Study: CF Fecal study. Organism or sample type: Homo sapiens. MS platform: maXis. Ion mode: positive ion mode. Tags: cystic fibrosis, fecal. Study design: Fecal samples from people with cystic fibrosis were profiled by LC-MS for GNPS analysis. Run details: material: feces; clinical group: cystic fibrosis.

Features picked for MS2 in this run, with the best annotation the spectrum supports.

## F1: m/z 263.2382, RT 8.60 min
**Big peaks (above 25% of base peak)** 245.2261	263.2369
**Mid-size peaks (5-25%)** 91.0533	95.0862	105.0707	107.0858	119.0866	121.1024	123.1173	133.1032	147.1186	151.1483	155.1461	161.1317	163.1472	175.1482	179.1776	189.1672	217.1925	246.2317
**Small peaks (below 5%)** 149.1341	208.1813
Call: The ion is C18H31O+.
Peak assignments: m/z 263.2369 C18H31O+ (precursor) | m/z 245.2261 C18H29+ (loss of H2O) | m/z 175.1482 C13H19+ (loss of C5H12O) | m/z 163.1472 C12H19+ | m/z 161.1317 C12H17+ | m/z 151.1483 C11H19+ | m/z 149.1341 C11H17+ | m/z 123.1173 C9H15+ | m/z 121.1024 C9H13+ | m/z 119.0866 C9H11+ | m/z 107.0858 C8H11+ | m/z 105.0707 C8H9+ | m/z 95.0862 C7H11+ | m/z 91.0533 C7H7+

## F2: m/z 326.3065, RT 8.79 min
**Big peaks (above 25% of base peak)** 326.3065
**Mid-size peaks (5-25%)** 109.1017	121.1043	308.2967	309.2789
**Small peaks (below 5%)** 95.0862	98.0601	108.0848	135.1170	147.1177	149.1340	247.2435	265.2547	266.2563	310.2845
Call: Lipid NAE 18:1 (C20H39NO2, [M+H]+); chains and positions are not fixed.
Peak assignments: m/z 326.3065 C20H40NO2+ (precursor) | m/z 309.2789 C20H37O2+ (loss of NH3) | m/z 308.2967 C20H38NO+ (loss of H2O) | m/z 265.2547 C18H33O+ (loss of C2H7NO) | m/z 247.2435 C18H31+ (loss of C2H9NO2) | m/z 149.1340 C11H17+ | m/z 147.1177 C11H15+ | m/z 135.1170 C10H15+ | m/z 109.1017 C8H13+ | m/z 98.0601 C5H8NO+ | m/z 95.0862 C7H11+

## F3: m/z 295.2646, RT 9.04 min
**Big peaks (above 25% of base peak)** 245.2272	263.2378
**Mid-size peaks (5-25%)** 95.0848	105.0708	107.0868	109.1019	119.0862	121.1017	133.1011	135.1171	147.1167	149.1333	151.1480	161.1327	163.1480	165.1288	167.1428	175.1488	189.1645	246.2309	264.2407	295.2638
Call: The ion is C19H35O2+. Likely class: Fatty Acyls.
Peak assignments: m/z 295.2638 C19H35O2+ (precursor) | m/z 263.2378 C18H31O+ (loss of CH4O) | m/z 245.2272 C18H29+ (loss of CH6O2) | m/z 167.1428 C11H19O+ | m/z 165.1288 C11H17O+ | m/z 163.1480 C12H19+ | m/z 161.1327 C12H17+ | m/z 151.1480 C11H19+ | m/z 149.1333 C11H17+ | m/z 147.1167 C11H15+ | m/z 135.1171 C10H15+ | m/z 133.1011 C10H13+ | m/z 121.1017 C9H13+ | m/z 119.0862 C9H11+ | m/z 109.1019 C8H13+ | m/z 107.0868 C8H11+ | m/z 105.0708 C8H9+ | m/z 95.0848 C7H11+

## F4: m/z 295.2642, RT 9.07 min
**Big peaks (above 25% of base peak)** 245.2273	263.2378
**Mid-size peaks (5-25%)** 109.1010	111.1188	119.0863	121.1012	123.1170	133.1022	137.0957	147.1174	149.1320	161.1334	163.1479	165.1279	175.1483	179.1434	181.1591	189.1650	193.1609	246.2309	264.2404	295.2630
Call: The ion is C19H35O2+. Likely class: Fatty Acyls.
Peak assignments: m/z 295.2630 C19H35O2+ (precursor) | m/z 263.2378 C18H31O+ (loss of CH4O) | m/z 245.2273 C18H29+ (loss of CH6O2) | m/z 181.1591 C12H21O+ | m/z 179.1434 C12H19O+ | m/z 165.1279 C11H17O+ | m/z 163.1479 C12H19+ | m/z 161.1334 C12H17+ | m/z 149.1320 C11H17+ | m/z 147.1174 C11H15+ | m/z 137.0957 C9H13O+ | m/z 133.1022 C10H13+ | m/z 123.1170 C9H15+ | m/z 121.1012 C9H13+ | m/z 119.0863 C9H11+ | m/z 109.1010 C8H13+

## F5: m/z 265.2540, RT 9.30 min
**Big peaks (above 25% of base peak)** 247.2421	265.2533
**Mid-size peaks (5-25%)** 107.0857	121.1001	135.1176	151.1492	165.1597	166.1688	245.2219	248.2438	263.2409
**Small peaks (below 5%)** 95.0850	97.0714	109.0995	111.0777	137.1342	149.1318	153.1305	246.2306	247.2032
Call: The ion is C18H33O+.
Peak assignments: m/z 265.2533 C18H33O+ (precursor) | m/z 247.2421 C18H31+ (loss of H2O) | m/z 151.1492 C11H19+ | m/z 149.1318 C11H17+ | m/z 135.1176 C10H15+ | m/z 121.1001 C9H13+ | m/z 107.0857 C8H11+ | m/z 95.0850 C7H11+

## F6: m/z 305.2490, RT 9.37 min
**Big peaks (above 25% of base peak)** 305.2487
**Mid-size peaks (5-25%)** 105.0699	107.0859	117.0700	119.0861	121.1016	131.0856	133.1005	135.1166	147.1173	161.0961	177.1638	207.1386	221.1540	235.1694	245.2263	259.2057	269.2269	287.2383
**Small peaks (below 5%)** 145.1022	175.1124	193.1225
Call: The ion is C20H33O2+.
Peak assignments: m/z 305.2487 C20H33O2+ (precursor) | m/z 287.2383 C20H31O+ (loss of H2O) | m/z 269.2269 C20H29+ (loss of 2 H2O) | m/z 259.2057 C18H27O+ (loss of C2H6O) | m/z 245.2263 C18H29+ (loss of C2H4O2) | m/z 235.1694 C15H23O2+ (loss of C5H10) | m/z 221.1540 C14H21O2+ (loss of C6H12) | m/z 207.1386 C13H19O2+ (loss of C7H14) | m/z 193.1225 C12H17O2+ | m/z 177.1638 C13H21+ | m/z 175.1124 C12H15O+ | m/z 161.0961 C11H13O+ | m/z 147.1173 C11H15+ | m/z 145.1022 C11H13+ | m/z 135.1166 C10H15+ | m/z 133.1005 C10H13+ | m/z 131.0856 C10H11+ | m/z 121.1016 C9H13+ | m/z 119.0861 C9H11+ | m/z 117.0700 C9H9+ | m/z 107.0859 C8H11+ | m/z 105.0699 C8H9+

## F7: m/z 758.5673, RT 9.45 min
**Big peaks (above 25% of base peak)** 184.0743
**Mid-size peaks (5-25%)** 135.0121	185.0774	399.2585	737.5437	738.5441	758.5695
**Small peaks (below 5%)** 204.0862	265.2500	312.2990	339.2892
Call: phosphatidylcholine; PC 34:2; C42H80NO8P; [M+H]+.
Peak assignments: m/z 758.5695 C42H81NO8P+ (precursor) | m/z 339.2892 C21H39O3+ | m/z 184.0743 C5H15NO4P+

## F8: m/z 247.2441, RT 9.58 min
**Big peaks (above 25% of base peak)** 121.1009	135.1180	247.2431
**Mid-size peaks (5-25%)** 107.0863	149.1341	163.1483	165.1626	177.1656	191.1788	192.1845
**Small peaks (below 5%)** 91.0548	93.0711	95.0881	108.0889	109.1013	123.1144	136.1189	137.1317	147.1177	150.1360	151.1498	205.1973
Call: The ion is C18H31+.
Peak assignments: m/z 247.2431 C18H31+ (precursor) | m/z 205.1973 C15H25+ (loss of C3H6) | m/z 191.1788 C14H23+ (loss of C4H8) | m/z 177.1656 C13H21+ (loss of C5H10) | m/z 165.1626 C12H21+ (loss of C6H10) | m/z 163.1483 C12H19+ (loss of C6H12) | m/z 151.1498 C11H19+ (loss of C7H12) | m/z 149.1341 C11H17+ (loss of C7H14) | m/z 147.1177 C11H15+ | m/z 137.1317 C10H17+ | m/z 135.1180 C10H15+ | m/z 121.1009 C9H13+ | m/z 109.1013 C8H13+ | m/z 107.0863 C8H11+ | m/z 93.0711 C7H9+ | m/z 91.0548 C7H7+
